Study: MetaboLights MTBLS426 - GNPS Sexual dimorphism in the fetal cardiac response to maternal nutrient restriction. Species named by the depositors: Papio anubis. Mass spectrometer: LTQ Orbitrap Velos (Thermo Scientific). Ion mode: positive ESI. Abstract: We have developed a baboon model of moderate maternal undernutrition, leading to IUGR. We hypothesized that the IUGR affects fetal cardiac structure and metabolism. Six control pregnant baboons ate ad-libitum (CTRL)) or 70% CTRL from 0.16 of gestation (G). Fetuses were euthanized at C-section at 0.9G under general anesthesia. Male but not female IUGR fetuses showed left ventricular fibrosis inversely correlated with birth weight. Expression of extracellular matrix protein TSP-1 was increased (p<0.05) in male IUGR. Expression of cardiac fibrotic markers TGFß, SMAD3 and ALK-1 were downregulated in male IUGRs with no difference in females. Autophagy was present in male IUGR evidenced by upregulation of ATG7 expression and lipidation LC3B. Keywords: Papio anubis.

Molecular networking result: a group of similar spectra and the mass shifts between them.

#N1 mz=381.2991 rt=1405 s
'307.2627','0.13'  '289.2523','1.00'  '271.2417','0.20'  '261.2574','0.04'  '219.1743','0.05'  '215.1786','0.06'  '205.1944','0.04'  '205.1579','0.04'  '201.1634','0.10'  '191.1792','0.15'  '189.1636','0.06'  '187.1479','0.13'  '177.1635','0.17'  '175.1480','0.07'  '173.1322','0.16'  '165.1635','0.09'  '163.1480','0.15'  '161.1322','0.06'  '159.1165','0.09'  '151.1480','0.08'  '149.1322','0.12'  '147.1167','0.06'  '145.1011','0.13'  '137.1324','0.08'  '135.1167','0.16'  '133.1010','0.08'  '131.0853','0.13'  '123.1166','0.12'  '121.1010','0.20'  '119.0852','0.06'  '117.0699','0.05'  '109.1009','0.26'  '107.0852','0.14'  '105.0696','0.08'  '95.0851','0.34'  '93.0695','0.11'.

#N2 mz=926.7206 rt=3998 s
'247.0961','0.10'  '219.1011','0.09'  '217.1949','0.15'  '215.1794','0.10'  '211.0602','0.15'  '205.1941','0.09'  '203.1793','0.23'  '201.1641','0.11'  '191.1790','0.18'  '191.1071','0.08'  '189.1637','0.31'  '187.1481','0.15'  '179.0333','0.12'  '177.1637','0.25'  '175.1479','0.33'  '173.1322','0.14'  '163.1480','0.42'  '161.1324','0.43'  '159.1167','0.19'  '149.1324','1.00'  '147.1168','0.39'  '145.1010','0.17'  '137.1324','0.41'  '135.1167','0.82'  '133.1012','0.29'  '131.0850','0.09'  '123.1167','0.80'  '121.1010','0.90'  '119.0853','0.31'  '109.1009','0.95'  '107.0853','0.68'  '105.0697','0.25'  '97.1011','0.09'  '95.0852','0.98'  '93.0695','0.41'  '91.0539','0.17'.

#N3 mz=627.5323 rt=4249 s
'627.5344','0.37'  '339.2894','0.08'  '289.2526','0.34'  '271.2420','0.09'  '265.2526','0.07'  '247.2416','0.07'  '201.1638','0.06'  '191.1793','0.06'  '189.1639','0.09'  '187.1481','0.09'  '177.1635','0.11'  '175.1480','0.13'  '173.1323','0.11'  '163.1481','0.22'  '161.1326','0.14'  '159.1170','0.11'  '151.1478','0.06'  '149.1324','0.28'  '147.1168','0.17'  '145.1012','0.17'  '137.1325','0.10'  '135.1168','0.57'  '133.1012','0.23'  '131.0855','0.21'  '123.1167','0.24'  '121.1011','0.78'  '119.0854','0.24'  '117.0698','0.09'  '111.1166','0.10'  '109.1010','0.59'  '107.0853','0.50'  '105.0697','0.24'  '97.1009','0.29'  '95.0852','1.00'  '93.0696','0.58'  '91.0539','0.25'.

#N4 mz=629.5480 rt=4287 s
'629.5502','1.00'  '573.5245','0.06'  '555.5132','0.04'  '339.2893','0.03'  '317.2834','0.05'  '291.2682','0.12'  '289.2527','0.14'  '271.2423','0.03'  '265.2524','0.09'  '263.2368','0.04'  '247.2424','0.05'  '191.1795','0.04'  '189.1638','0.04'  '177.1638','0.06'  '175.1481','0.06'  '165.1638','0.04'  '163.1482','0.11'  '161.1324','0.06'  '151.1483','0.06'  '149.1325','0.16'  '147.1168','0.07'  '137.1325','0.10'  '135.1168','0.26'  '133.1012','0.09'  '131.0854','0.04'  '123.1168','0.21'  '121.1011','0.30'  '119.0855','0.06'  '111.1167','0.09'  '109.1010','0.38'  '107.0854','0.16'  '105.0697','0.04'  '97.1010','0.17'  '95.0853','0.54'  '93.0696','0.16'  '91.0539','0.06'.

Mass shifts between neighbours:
N4 - N3: 2.0157 (+H2)
N2 - N3: 299.1883 (+C19H25NO2)
N3 - N1: 246.2332 (+C18H30)

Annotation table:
N4: Ion formula probably C41H73O4+.
N3: Peaks explained: 121.1011 C9H13+, 109.1010 C8H13+, 95.0852 C7H11+, 93.0696 C7H9+. Likely formula C41H72O5 ([M+H-H2O]+, ion C41H71O4+).
N2: Ion formula probably C60H96NO6+.
N1: Likely formula C23H40O4 ([M+H]+, ion C23H41O4+). Likely class: Glycerolipids.
